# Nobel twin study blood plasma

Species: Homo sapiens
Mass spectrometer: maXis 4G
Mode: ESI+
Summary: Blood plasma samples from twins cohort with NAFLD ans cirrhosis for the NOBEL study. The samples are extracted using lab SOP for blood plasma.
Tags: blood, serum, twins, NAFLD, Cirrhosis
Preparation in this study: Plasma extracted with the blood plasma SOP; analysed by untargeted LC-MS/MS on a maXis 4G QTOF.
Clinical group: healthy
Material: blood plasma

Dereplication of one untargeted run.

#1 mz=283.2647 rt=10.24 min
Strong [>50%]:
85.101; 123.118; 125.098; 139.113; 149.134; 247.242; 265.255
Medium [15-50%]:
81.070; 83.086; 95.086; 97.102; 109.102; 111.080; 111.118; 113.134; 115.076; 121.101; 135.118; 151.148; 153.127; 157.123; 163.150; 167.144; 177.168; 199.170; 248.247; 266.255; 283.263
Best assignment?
The ion is C18H35O2+.
Peaks: 81.070 C6H9+ | 83.086 C6H11+ | 85.101 C6H13+ | 95.086 C7H11+ | 97.102 C7H13+ | 109.102 C8H13+ | 111.080 C7H11O+ | 111.118 C8H15+ | 115.076 C6H11O2+ | 121.101 C9H13+ | 123.118 C9H15+ | 125.098 C8H13O+ | 135.118 C10H15+ | 139.113 C9H15O+ | 151.148 C11H19+ | 153.127 C10H17O+ | 157.123 C9H17O2+ | 167.144 C11H19O+ | 199.170 C12H23O2+ | 247.242 C18H31+ | 265.255 C18H33O+ | 283.263 precursor

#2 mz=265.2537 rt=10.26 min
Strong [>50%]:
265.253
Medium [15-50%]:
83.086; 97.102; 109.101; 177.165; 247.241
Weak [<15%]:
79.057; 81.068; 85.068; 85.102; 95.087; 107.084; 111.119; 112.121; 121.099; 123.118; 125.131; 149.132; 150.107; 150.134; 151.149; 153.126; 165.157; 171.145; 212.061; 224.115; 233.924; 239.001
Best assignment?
The ion is C18H33O+.
Peaks: 83.086 C6H11+ | 85.102 C6H13+ | 97.102 C7H13+ | 109.101 C8H13+ | 123.118 C9H15+ | 149.132 C11H17+ | 151.149 C11H19+ | 177.165 C13H21+ | 247.241 C18H31+ | 265.253 precursor

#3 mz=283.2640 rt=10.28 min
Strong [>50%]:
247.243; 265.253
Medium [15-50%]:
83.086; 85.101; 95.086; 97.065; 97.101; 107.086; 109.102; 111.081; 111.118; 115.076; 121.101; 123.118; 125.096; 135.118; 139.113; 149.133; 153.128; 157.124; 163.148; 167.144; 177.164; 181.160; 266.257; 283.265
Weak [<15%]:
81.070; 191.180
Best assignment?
The ion is C18H35O2+.
Peaks: 81.070 C6H9+ | 83.086 C6H11+ | 85.101 C6H13+ | 95.086 C7H11+ | 97.065 C6H9O+ | 97.101 C7H13+ | 107.086 C8H11+ | 109.102 C8H13+ | 111.081 C7H11O+ | 111.118 C8H15+ | 115.076 C6H11O2+ | 121.101 C9H13+ | 123.118 C9H15+ | 125.096 C8H13O+ | 135.118 C10H15+ | 139.113 C9H15O+ | 149.133 C11H17+ | 153.128 C10H17O+ | 157.124 C9H17O2+ | 167.144 C11H19O+ | 181.160 C12H21O+ | 247.243 C18H31+ | 265.253 C18H33O+ | 283.265 precursor

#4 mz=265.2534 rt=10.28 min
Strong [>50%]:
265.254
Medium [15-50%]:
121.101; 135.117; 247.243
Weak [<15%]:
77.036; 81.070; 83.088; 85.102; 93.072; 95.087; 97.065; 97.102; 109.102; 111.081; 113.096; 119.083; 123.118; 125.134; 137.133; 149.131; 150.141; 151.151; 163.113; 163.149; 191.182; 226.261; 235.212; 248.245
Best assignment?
The ion is C18H33O+. Class: Fatty Acyls.
Peaks: 81.070 C6H9+ | 85.102 C6H13+ | 95.087 C7H11+ | 97.065 C6H9O+ | 97.102 C7H13+ | 109.102 C8H13+ | 111.081 C7H11O+ | 113.096 C7H13O+ | 121.101 C9H13+ | 123.118 C9H15+ | 135.117 C10H15+ | 137.133 C10H17+ | 163.149 C12H19+ | 247.243 C18H31+ | 265.254 precursor

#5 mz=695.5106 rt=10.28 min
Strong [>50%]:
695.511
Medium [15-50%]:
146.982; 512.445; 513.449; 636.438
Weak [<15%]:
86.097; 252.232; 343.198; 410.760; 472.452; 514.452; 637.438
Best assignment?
Likely formula C37H73N2O6P ([M+Na]+, ion C37H73N2NaO6P+). Class: Sphingolipids.
Peaks: 86.097 C5H12N+ | 146.982 C2H5NaO4P+ | 636.438 C34H64NNaO6P+ | 637.438 C33H63N2NaO6P+ | 695.511 precursor

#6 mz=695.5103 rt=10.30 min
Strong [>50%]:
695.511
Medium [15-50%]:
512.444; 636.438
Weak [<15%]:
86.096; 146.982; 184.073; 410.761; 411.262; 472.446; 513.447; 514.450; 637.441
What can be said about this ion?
Likely formula C37H73N2O6P ([M+Na]+, ion C37H73N2NaO6P+). Class: Sphingolipids.
Peaks: 86.096 C5H12N+ | 146.982 C2H5NaO4P+ | 411.262 C18H40N2O6P+ | 512.444 C32H59NNaO2+ | 636.438 C34H64NNaO6P+ | 695.511 precursor

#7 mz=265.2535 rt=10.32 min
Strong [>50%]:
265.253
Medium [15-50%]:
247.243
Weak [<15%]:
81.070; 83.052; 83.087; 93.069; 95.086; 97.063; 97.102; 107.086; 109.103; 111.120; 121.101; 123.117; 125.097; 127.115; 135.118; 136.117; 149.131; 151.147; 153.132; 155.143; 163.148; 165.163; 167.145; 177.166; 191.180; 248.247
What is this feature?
The ion is C18H33O+. Class: Fatty Acyls.
Peaks: 81.070 C6H9+ | 83.087 C6H11+ | 95.086 C7H11+ | 97.102 C7H13+ | 107.086 C8H11+ | 121.101 C9H13+ | 123.117 C9H15+ | 125.097 C8H13O+ | 135.118 C10H15+ | 155.143 C10H19O+ | 163.148 C12H19+ | 165.163 C12H21+ | 191.180 C14H23+ | 247.243 C18H31+ | 265.253 precursor

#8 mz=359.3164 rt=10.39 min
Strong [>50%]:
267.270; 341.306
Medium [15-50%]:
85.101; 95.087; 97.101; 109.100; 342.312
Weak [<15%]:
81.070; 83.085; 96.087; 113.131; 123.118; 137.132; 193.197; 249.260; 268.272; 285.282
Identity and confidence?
C21H42O4, [M+H]+: MG 18:0 or an isomer (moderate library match). Compound class: monoacylglycerol.
Peaks: 81.070 C6H9+ | 85.101 C6H13+ | 95.087 C7H11+ | 97.101 C7H13+ | 123.118 C9H15+ | 137.132 C10H17+ | 267.270 C18H35O+ | 341.306 C21H41O3+

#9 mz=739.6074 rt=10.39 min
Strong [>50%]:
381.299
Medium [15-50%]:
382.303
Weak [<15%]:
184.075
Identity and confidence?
The ion is C42H84NaO8+.
Peaks: 184.075 C9H12O4+•

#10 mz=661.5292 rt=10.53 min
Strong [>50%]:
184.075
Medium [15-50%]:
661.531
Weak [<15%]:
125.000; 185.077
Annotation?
Likely formula C36H73N2O6P ([M+H]+, ion C36H74N2O6P+). Class: Sphingolipids.
Peaks: 125.000 C2H6O4P+ | 184.075 C5H15NO4P+ | 661.531 precursor

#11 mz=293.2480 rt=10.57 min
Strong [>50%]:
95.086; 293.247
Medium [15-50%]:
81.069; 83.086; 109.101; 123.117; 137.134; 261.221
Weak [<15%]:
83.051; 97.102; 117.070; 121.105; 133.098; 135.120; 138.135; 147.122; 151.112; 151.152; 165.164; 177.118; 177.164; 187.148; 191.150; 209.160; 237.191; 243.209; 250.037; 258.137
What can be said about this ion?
The ion is C19H33O2+.
Peaks: 81.069 C6H9+ | 83.086 C6H11+ | 95.086 C7H11+ | 97.102 C7H13+ | 109.101 C8H13+ | 117.070 C9H9+ | 123.117 C9H15+ | 137.134 C10H17+ | 151.112 C10H15O+ | 165.164 C12H21+ | 177.164 C13H21+ | 261.221 C18H29O+ | 293.247 precursor

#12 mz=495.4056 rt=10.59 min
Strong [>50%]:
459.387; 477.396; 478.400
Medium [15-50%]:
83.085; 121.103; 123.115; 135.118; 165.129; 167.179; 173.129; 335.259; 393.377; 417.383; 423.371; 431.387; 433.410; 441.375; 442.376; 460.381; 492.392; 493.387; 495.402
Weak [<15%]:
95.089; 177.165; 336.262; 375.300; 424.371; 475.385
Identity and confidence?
Best ion formula, uncertain: C30H55O5+.
Peaks: 83.085 C6H11+ | 135.118 C10H15+ | 165.129 C11H17O+ | 167.179 C12H23+ | 177.165 C13H21+ | 335.259 C21H35O3+ | 393.377 C26H49O2+ | 424.371 C30H48O+• | 431.387 C29H51O2+ | 441.375 C30H49O2+ | 459.387 C30H51O3+ | 477.396 C30H53O4+ | 478.400 C30H54O4+• | 495.402 precursor
Ranked candidates for C30H54O5 [M+H]+: 3,5,7-trioxotriacontanoic acid, CCCCCCCCCCCCCCCCCCCCCCCC(=O)CC(=O)CC(=O)CC(=O)O: 16% | not listed: 84%

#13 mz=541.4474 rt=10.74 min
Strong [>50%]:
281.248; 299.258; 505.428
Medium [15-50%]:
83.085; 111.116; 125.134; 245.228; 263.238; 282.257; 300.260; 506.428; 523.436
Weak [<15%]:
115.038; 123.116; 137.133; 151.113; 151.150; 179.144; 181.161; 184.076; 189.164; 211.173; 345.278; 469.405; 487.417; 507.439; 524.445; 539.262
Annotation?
Likely formula C32H60O6 ([M+H]+, ion C32H61O6+).
Peaks: 83.085 C6H11+ | 111.116 C8H15+ | 137.133 C10H17+ | 151.113 C10H15O+ | 179.144 C12H19O+ | 189.164 C14H21+ | 245.228 C18H29+ | 263.238 C18H31O+ | 281.248 C18H33O2+ | 299.258 C18H35O3+ | 469.405 C32H53O2+ | 487.417 C32H55O3+ | 505.428 C32H57O4+ | 523.436 C32H59O5+

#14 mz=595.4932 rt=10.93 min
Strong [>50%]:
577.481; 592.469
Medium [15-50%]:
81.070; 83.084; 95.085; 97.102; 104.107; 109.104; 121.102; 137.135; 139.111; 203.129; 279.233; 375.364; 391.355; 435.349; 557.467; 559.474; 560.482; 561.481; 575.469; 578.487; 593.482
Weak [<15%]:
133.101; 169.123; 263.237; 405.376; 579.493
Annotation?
Best ion formula, uncertain: C36H67O6+.
Peaks: 81.070 C6H9+ | 95.085 C7H11+ | 97.102 C7H13+ | 121.102 C9H13+ | 133.101 C10H13+ | 139.111 C9H15O+ | 169.123 C10H17O2+ | 203.129 C10H19O4+ | 263.237 C18H31O+ | 279.233 C18H31O2+ | 375.364 C26H47O+ | 405.376 C27H49O2+ | 435.349 C27H47O4+ | 559.474 C36H63O4+ | 560.482 C36H64O4+• | 577.481 C36H65O5+

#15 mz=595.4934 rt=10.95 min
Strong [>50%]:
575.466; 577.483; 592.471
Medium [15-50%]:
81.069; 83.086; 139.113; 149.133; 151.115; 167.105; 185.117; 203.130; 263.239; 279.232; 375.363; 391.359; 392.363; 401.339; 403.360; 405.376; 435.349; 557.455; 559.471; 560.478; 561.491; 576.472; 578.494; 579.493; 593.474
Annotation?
Best ion formula, uncertain: C36H67O6+.
Peaks: 81.069 C6H9+ | 83.086 C6H11+ | 139.113 C9H15O+ | 149.133 C11H17+ | 185.117 C10H17O3+ | 203.130 C10H19O4+ | 263.239 C18H31O+ | 279.232 C18H31O2+ | 375.363 C26H47O+ | 391.359 C26H47O2+ | 403.360 C27H47O2+ | 405.376 C27H49O2+ | 435.349 C27H47O4+ | 559.471 C36H63O4+ | 577.483 C36H65O5+ | 578.494 C36H66O5+•

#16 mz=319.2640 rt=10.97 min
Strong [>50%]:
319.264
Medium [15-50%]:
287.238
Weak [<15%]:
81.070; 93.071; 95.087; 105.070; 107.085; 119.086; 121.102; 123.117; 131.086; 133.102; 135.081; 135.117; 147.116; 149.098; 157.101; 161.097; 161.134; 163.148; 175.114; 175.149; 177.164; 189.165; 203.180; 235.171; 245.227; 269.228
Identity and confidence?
Lipid FA 20:4 methyl ester (C21H34O2, [M+H]+), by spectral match. Belongs to fatty acid ester.
Peaks: 93.071 C7H9+ | 95.087 C7H11+ | 105.070 C8H9+ | 107.085 C8H11+ | 119.086 C9H11+ | 121.102 C9H13+ | 123.117 C9H15+ | 131.086 C10H11+ | 133.102 C10H13+ | 135.081 C9H11O+ | 135.117 C10H15+ | 147.116 C11H15+ | 149.098 C10H13O+ | 161.097 C11H13O+ | 161.134 C12H17+ | 163.148 C12H19+ | 175.149 C13H19+ | 177.164 C13H21+ | 189.165 C14H21+ | 203.180 C15H23+ | 235.171 C15H23O2+ | 245.227 C18H29+ | 269.228 C20H29+ | 287.238 C20H31O+ | 319.264 precursor

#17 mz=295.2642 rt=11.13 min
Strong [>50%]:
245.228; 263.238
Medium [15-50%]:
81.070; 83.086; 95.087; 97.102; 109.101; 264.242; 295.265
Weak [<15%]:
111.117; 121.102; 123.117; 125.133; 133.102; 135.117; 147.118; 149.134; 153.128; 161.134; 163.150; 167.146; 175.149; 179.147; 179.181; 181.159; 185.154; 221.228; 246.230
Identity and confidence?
The ion is C19H35O2+. Class: Fatty Acyls.
Peaks: 81.070 C6H9+ | 83.086 C6H11+ | 95.087 C7H11+ | 97.102 C7H13+ | 109.101 C8H13+ | 111.117 C8H15+ | 121.102 C9H13+ | 123.117 C9H15+ | 125.133 C9H17+ | 133.102 C10H13+ | 135.117 C10H15+ | 147.118 C11H15+ | 149.134 C11H17+ | 153.128 C10H17O+ | 161.134 C12H17+ | 179.181 C13H23+ | 181.159 C12H21O+ | 185.154 C11H21O2+ | 221.228 C16H29+ | 245.228 C18H29+ | 263.238 C18H31O+ | 295.265 precursor

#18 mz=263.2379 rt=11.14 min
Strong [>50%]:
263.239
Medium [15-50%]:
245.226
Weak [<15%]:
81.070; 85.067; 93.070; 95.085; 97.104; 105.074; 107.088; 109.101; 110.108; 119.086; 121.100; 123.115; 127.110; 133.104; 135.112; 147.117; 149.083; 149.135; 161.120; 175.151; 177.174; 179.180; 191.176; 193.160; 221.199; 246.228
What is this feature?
The ion is C18H31O+. May be an in-source fragment.
Peaks: 81.070 C6H9+ | 93.070 C7H9+ | 95.085 C7H11+ | 109.101 C8H13+ | 119.086 C9H11+ | 147.117 C11H15+ | 179.180 C13H23+ | 193.160 C13H21O+ | 245.226 C18H29+ | 263.239 precursor

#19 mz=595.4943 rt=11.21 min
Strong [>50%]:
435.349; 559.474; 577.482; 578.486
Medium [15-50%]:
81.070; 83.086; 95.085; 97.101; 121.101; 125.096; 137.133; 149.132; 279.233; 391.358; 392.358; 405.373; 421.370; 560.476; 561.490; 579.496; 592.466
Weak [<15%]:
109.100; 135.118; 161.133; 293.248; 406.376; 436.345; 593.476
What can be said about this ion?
The ion is C36H67O6+.
Peaks: 81.070 C6H9+ | 83.086 C6H11+ | 95.085 C7H11+ | 97.101 C7H13+ | 121.101 C9H13+ | 125.096 C8H13O+ | 135.118 C10H15+ | 137.133 C10H17+ | 149.132 C11H17+ | 161.133 C12H17+ | 279.233 C18H31O2+ | 293.248 C19H33O2+ | 391.358 C26H47O2+ | 405.373 C27H49O2+ | 421.370 C27H49O3+ | 435.349 C27H47O4+ | 559.474 C36H63O4+ | 577.482 C36H65O5+

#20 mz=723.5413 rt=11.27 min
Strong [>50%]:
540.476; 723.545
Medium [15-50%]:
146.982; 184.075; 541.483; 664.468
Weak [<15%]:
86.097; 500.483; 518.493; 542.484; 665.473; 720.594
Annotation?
Likely formula C39H77N2O6P ([M+Na]+, ion C39H77N2NaO6P+). Class: Sphingolipids.
Peaks: 86.097 C5H12N+ | 146.982 C2H5NaO4P+ | 664.468 C36H68NNaO6P+ | 723.545 precursor

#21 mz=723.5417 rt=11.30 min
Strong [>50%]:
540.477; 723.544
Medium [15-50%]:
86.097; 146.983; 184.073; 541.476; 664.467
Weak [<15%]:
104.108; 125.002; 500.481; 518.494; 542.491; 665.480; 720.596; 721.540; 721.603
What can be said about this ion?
Likely formula C39H77N2O6P ([M+Na]+, ion C39H77N2NaO6P+).
Peaks: 86.097 C5H12N+ | 104.108 C5H14NO+ | 146.983 C2H5NaO4P+ | 500.481 C32H63NNaO+ | 664.467 C36H68NNaO6P+ | 723.544 precursor

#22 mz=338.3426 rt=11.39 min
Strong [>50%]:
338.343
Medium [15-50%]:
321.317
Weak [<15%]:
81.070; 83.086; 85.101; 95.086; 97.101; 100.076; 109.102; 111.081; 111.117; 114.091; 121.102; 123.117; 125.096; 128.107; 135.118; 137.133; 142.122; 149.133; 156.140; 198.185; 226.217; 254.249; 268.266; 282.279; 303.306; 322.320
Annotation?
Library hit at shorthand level: FA 22:1 amide | C22H43NO | [M+H]+. The chain is known only by its carbons and double bonds.
Peaks: 81.070 C6H9+ | 83.086 C6H11+ | 85.101 C6H13+ | 95.086 C7H11+ | 97.101 C7H13+ | 100.076 C5H10NO+ | 109.102 C8H13+ | 111.081 C7H11O+ | 111.117 C8H15+ | 114.091 C6H12NO+ | 121.102 C9H13+ | 123.117 C9H15+ | 125.096 C8H13O+ | 128.107 C7H14NO+ | 135.118 C10H15+ | 137.133 C10H17+ | 142.122 C8H16NO+ | 149.133 C11H17+ | 198.185 C12H24NO+ | 226.217 C14H28NO+ | 254.249 C16H32NO+ | 268.266 C17H34NO+ | 282.279 C18H36NO+ | 303.306 C22H39+ | 321.317 C22H41O+ | 338.343 precursor
